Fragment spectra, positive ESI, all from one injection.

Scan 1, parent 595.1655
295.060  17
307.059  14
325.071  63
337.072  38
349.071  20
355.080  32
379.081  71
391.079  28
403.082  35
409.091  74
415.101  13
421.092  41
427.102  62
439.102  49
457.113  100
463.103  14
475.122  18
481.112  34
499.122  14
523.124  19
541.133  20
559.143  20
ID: [M+H]+, C27H30O15, O=c1cc(-c2ccc(O)cc2)oc2c(C3OC(CO)C(O)C(O)C3O)c(O)c(C3OC(CO)C(O)C(O)C3O)c(O)c12, Vicenin 2 [level 2] Ambiguous: 5,7-dihydroxy-3-(4-hydroxyphenyl)-6,8-bis[3,4,5-trihydroxy-6-(hydroxymethyl)oxan-2-yl]chromen-4-one (O=c1c(-c2ccc(O)cc2)coc2c(C3OC(CO)C(O)C(O)C3O)c(O)c(C3OC(CO)C(O)C(O)C3O)c(O)c12) fits too. Elutes at 3.8 min.
Peak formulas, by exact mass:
  559.143 C27H27O13+ (2 H2O lost)
  541.133 C27H25O12+ (3 H2O lost)
  523.124 C27H23O11+ (H8O4 lost)
  499.122 C25H23O11+ (C2H8O4 lost)
  481.112 C25H21O10+
  463.103 C25H19O9+
  457.113 C23H21O10+
  427.102 C22H19O9+
  355.080 C19H15O7+
  337.072 C19H13O6+
  325.071 C18H13O6+
  307.059 C18H11O5+
  295.060 C17H11O5+

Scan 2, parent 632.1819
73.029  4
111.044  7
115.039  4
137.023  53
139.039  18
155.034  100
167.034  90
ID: Likely formula C26H30O17 ([M+NH4]+, ion C26H34NO17+). Elutes at 3.8 min.
Peak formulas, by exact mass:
  167.034 C8H7O4+
  155.034 C7H7O4+
  139.039 C7H7O3+
  137.023 C7H5O3+
  115.039 C5H7O3+
  111.044 C6H7O2+
  73.029 C3H5O2+

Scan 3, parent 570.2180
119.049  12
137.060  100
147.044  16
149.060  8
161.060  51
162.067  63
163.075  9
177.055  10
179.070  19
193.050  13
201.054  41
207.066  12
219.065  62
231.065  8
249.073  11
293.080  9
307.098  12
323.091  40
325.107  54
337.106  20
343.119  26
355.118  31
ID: Likely formula C26H32O13 ([M+NH4]+, ion C26H36NO13+). Elutes at 3.9 min.
Peak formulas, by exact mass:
  343.119 C19H19O6+
  307.098 C19H15O4+
  293.080 C18H13O4+
  231.065 C13H11O4+
  219.065 C12H11O4+
  207.066 C11H11O4+
  201.054 C12H9O3+
  193.050 C10H9O4+
  179.070 C10H11O3+
  177.055 C10H9O3+
  163.075 C10H11O2+
  162.067 C10H10O2+•
  161.060 C10H9O2+
  149.060 C9H9O2+
  147.044 C9H7O2+
  137.060 C8H9O2+
  119.049 C8H7O+
Chance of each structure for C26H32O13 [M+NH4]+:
  COc1cc(C=CC(=O)O)ccc1OC(CO)C(O)c1ccc(OC2OC(CO)C(O)C(O)C2O)c(OC)c1 (0.08)
  COc1cc(C(OC2OC(CO)C(O)C(O)C2O)C(CO)Oc2ccc(C=CC(=O)O)cc2OC)ccc1O (in silico) (0.05)
  not listed (0.87)

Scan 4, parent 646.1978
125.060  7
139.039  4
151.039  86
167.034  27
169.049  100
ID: Likely formula C27H32O17 ([M+NH4]+, ion C27H36NO17+). Class: Tannins. Elutes at 4.2 min.
Peak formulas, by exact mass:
  169.049 C8H9O4+
  167.034 C8H7O4+
  151.039 C8H7O3+
  139.039 C7H7O3+
  125.060 C7H9O2+

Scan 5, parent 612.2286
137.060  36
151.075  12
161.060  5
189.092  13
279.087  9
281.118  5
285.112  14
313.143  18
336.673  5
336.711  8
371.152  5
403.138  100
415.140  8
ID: Likely formula C28H34O14 ([M+NH4]+, ion C28H38NO14+). Elutes at 4.3 min.
Peak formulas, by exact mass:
  415.140 C22H23O8+
  403.138 C21H23O8+
  313.143 C19H21O4+
  285.112 C17H17O4+
  281.118 C18H17O3+
  279.087 C14H15O6+
  189.092 C12H13O2+
  161.060 C10H9O2+
  151.075 C9H11O2+
  137.060 C8H9O2+

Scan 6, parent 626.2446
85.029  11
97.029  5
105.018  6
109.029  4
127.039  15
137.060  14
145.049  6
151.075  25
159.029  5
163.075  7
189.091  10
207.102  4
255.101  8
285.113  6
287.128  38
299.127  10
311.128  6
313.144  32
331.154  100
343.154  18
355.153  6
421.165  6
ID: Likely formula C29H36O14 ([M+NH4]+, ion C29H40NO14+). Elutes at 4.7 min.
Peak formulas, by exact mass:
  355.153 C21H23O5+
  343.154 C20H23O5+
  331.154 C19H23O5+
  313.144 C19H21O4+
  311.128 C19H19O4+
  299.127 C18H19O4+
  287.128 C17H19O4+
  285.113 C17H17O4+
  255.101 C16H15O3+
  207.102 C12H15O3+
  189.091 C12H13O2+
  163.075 C10H11O2+
  159.029 C6H7O5+
  151.075 C9H11O2+
  145.049 C6H9O4+
  137.060 C8H9O2+
  127.039 C6H7O3+
  109.029 C6H5O2+
  105.018 C3H5O4+
  97.029 C5H5O2+
  85.029 C4H5O2+
Chance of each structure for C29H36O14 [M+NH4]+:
  COc1cc(C2Oc3c(OC)cc(CCCO)cc3C2COC2OC(COC(=O)CC(=O)O)C(O)C(O)C2O)ccc1O (in silico) (0.21)
  not listed (0.79)

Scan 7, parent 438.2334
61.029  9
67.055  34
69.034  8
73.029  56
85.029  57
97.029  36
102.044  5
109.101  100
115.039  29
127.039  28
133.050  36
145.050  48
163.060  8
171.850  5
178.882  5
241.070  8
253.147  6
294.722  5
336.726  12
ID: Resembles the [M+NH4]+ spectrum of 1-Octen-3-yl primeveroside (C=CC(CCCCC)OC1OC(COC2OCC(O)C(O)C2O)C(O)C(O)C1O, m/z 440.2490); the precursor differs by -H2. 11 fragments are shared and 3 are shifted. So [M+NH4]+ of C19H32O10. The formula is firmer than the structure. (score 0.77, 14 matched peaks). Elutes at 4.7 min.
Peak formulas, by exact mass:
  163.060 C6H11O5+
  145.050 C6H9O4+
  133.050 C5H9O4+
  127.039 C6H7O3+
  115.039 C5H7O3+
  109.101 C8H13+
  97.029 C5H5O2+
  85.029 C4H5O2+
  73.029 C3H5O2+
  69.034 C4H5O+
  67.055 C5H7+
  61.029 C2H5O2+

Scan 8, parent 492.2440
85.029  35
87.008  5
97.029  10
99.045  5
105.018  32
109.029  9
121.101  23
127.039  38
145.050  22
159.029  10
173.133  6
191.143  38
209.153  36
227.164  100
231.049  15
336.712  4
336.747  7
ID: Likely formula C22H34O11 ([M+NH4]+, ion C22H38NO11+). Elutes at 4.8 min.
Peak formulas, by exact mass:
  231.049 C9H11O7+
  227.164 C13H23O3+
  209.153 C13H21O2+
  191.143 C13H19O+
  173.133 C13H17+
  159.029 C6H7O5+
  145.050 C6H9O4+
  127.039 C6H7O3+
  121.101 C9H13+
  109.029 C6H5O2+
  105.018 C3H5O4+
  99.045 C5H7O2+
  97.029 C5H5O2+
  87.008 C3H3O3+
  85.029 C4H5O2+

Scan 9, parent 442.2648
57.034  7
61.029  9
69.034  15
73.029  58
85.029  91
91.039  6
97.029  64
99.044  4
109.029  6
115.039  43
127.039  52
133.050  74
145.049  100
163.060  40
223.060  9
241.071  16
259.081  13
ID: [M+NH4]+ of 2-octoxy-6-[[(2S,3R,4S,5R)-3,4,5-trihydroxyoxan-2-yl]oxymethyl]oxane-3,4,5-triol (C19H36O10); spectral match. CCCCCCCCOC1OC(COC2OCC(O)C(O)C2O)C(O)C(O)C1O No standard was run, so an isomer is possible. Elutes at 5.2 min.
Peak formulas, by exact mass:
  241.071 C11H13O6+
  223.060 C11H11O5+
  163.060 C6H11O5+
  145.049 C6H9O4+
  133.050 C5H9O4+
  127.039 C6H7O3+
  115.039 C5H7O3+
  109.029 C6H5O2+
  99.044 C5H7O2+
  97.029 C5H5O2+
  91.039 C3H7O3+
  85.029 C4H5O2+
  73.029 C3H5O2+
  69.034 C4H5O+
  61.029 C2H5O2+
  57.034 C3H5O+

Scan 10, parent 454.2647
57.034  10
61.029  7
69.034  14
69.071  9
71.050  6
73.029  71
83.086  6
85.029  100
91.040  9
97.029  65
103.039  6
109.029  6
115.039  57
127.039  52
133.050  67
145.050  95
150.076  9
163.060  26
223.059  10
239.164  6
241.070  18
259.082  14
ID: Likely formula C20H36O10 ([M+NH4]+, ion C20H40NO10+). Elutes at 5.6 min.
Peak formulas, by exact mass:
  241.070 C11H13O6+
  239.164 C14H23O3+
  223.059 C11H11O5+
  163.060 C6H11O5+
  150.076 C5H12NO4+
  145.050 C6H9O4+
  133.050 C5H9O4+
  127.039 C6H7O3+
  115.039 C5H7O3+
  109.029 C6H5O2+
  103.039 C4H7O3+
  97.029 C5H5O2+
  91.040 C3H7O3+
  85.029 C4H5O2+
  83.086 C6H11+
  73.029 C3H5O2+
  71.050 C4H7O+
  69.071 C5H9+
  69.034 C4H5O+
  61.029 C2H5O2+
  57.034 C3H5O+

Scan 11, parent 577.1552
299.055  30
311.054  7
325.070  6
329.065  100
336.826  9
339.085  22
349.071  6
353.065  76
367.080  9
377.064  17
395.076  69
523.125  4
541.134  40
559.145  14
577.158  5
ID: Likely formula C27H28O14 ([M+H]+, ion C27H29O14+). Class: Flavonoids. Elutes at 5.9 min.
Peak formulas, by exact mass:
  577.158 precursor
  559.145 C27H27O13+ (H2O lost)
  541.134 C27H25O12+ (2 H2O lost)
  523.125 C27H23O11+ (3 H2O lost)
  395.076 C21H15O8+
  367.080 C20H15O7+
  353.065 C19H13O7+
  349.071 C20H13O6+
  339.085 C19H15O6+
  329.065 C17H13O7+
  325.070 C18H13O6+
  299.055 C16H11O6+

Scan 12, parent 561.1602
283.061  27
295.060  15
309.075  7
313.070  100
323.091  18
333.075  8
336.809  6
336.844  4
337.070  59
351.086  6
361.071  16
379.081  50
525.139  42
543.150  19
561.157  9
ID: Likely formula C27H28O13 ([M+H]+, ion C27H29O13+). Elutes at 6.3 min.
Peak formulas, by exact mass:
  561.157 precursor
  543.150 C27H27O12+ (H2O lost)
  525.139 C27H25O11+ (2 H2O lost)
  379.081 C21H15O7+
  351.086 C20H15O6+
  337.070 C19H13O6+
  333.075 C20H13O5+
  323.091 C19H15O5+
  313.070 C17H13O6+
  309.075 C18H13O5+
  295.060 C17H11O5+
  283.061 C16H11O5+

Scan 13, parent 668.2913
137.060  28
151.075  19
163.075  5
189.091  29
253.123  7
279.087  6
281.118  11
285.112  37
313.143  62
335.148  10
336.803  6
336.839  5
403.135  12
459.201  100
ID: Likely formula C32H42O14 ([M+NH4]+, ion C32H46NO14+). Elutes at 6.6 min.
Peak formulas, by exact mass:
  459.201 C25H31O8+
  335.148 C18H23O6+
  313.143 C19H21O4+
  285.112 C17H17O4+
  281.118 C18H17O3+
  279.087 C14H15O6+
  253.123 C17H17O2+
  189.091 C12H13O2+
  163.075 C10H11O2+
  151.075 C9H11O2+
  137.060 C8H9O2+

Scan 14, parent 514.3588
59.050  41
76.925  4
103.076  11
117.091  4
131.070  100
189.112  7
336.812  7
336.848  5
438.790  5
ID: Likely formula C24H48O10 ([M+NH4]+, ion C24H52NO10+). Elutes at 6.7 min.
Peak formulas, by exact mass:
  189.112 C9H17O4+
  131.070 C6H11O3+
  117.091 C6H13O2+
  103.076 C5H11O2+
  59.050 C3H7O+
Chance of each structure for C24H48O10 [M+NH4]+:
  CC(O)COC(C)COC(C)COC(C)COC(C)COC(C)COC(C)COC(C)C(=O)O (in silico) (0.16)
  CC(O)COC(C)COC(C)COC(C)C(=O)OC(C)COC(C)COC(C)COC(C)CO (0.08)
  CC(O)COC(C)COC(C)COC(C)COC(C)COC(C)COC(C)COCCC(=O)O (0.04)
  not listed (0.72)

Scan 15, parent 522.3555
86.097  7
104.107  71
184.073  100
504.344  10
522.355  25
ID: LPC 18:1, C26H52NO7P, [M+H]+; lysophosphatidylcholine by its class-specific fragments. Elutes at 7.4 min.
Peak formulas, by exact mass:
  522.355 precursor
  504.344 C26H51NO6P+ (H2O lost)
  184.073 C5H15NO4P+
  104.107 C5H14NO+
  86.097 C5H12N+

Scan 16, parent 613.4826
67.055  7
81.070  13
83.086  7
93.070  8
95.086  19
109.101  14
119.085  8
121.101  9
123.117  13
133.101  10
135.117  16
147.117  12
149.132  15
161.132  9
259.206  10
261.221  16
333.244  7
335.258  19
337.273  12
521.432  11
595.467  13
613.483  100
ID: Likely formula C39H64O5 ([M+H]+, ion C39H65O5+). Elutes at 7.8 min.
Peak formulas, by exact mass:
  613.483 precursor
  337.273 C21H37O3+
  335.258 C21H35O3+
  333.244 C21H33O3+
  261.221 C18H29O+
  259.206 C18H27O+
  161.132 C12H17+
  149.132 C11H17+
  147.117 C11H15+
  135.117 C10H15+
  133.101 C10H13+
  123.117 C9H15+
  121.101 C9H13+
  119.085 C9H11+
  109.101 C8H13+
  95.086 C7H11+
  93.070 C7H9+
  83.086 C6H11+
  81.070 C6H9+
  67.055 C5H7+

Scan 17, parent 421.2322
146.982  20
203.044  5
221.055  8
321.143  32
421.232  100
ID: Likely formula C18H39O7P ([M+Na]+, ion C18H39NaO7P+). Elutes at 8.2 min.
Peak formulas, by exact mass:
  421.232 precursor
  321.143 C12H27NaO6P+
  221.055 C6H15NaO5P+
  203.044 C6H13NaO4P+
  146.982 C2H5NaO4P+
Chance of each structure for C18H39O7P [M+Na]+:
  Tri(butoxyethyl)phosphate, CCCCOCCOP(=O)(OCCOCCCC)OCCOCCCC (0.17)
  not listed (0.83)

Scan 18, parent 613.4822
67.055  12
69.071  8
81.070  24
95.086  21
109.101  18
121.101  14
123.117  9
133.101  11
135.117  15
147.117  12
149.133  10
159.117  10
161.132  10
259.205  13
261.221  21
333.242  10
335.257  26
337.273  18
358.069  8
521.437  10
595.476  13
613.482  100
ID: The ion is C39H65O5+. Class: Glycerolipids. Elutes at 8.3 min.
Peak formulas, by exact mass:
  613.482 precursor
  521.437 C36H57O2+ (C3H8O3 lost)
  337.273 C21H37O3+
  335.257 C21H35O3+
  333.242 C21H33O3+
  261.221 C18H29O+
  259.205 C18H27O+
  161.132 C12H17+
  159.117 C12H15+
  149.133 C11H17+
  147.117 C11H15+
  135.117 C10H15+
  133.101 C10H13+
  123.117 C9H15+
  121.101 C9H13+
  109.101 C8H13+
  95.086 C7H11+
  81.070 C6H9+
  69.071 C5H9+
  67.055 C5H7+

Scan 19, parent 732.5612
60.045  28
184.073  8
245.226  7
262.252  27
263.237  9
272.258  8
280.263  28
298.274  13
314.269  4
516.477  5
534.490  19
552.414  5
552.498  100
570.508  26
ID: Likely formula C40H77NO10 ([M+H]+, ion C40H78NO10+). Elutes at 8.4 min.
Peak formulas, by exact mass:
  570.508 C34H68NO5+
  552.498 C34H66NO4+
  552.414 C28H58NO9+
  534.490 C34H64NO3+
  314.269 C18H36NO3+
  298.274 C18H36NO2+
  280.263 C18H34NO+
  272.258 C16H34NO2+
  263.237 C18H31O+
  262.252 C18H32N+
  245.226 C18H29+
  60.045 C2H6NO+

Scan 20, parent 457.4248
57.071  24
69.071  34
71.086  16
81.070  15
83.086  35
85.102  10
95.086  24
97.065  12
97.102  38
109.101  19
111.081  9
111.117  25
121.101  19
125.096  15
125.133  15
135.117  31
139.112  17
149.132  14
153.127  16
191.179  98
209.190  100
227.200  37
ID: The ion is C28H57O4+. Elutes at 8.4 min.
Peak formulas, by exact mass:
  227.200 C14H27O2+
  209.190 C14H25O+
  191.179 C14H23+
  153.127 C10H17O+
  149.132 C11H17+
  139.112 C9H15O+
  135.117 C10H15+
  125.133 C9H17+
  125.096 C8H13O+
  121.101 C9H13+
  111.117 C8H15+
  111.081 C7H11O+
  109.101 C8H13+
  97.102 C7H13+
  97.065 C6H9O+
  95.086 C7H11+
  85.102 C6H13+
  83.086 C6H11+
  81.070 C6H9+
  71.086 C5H11+
  69.071 C5H9+
  57.071 C4H9+

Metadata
Source: Begonia
Mass spectrometer: Orbitrap Fusion
This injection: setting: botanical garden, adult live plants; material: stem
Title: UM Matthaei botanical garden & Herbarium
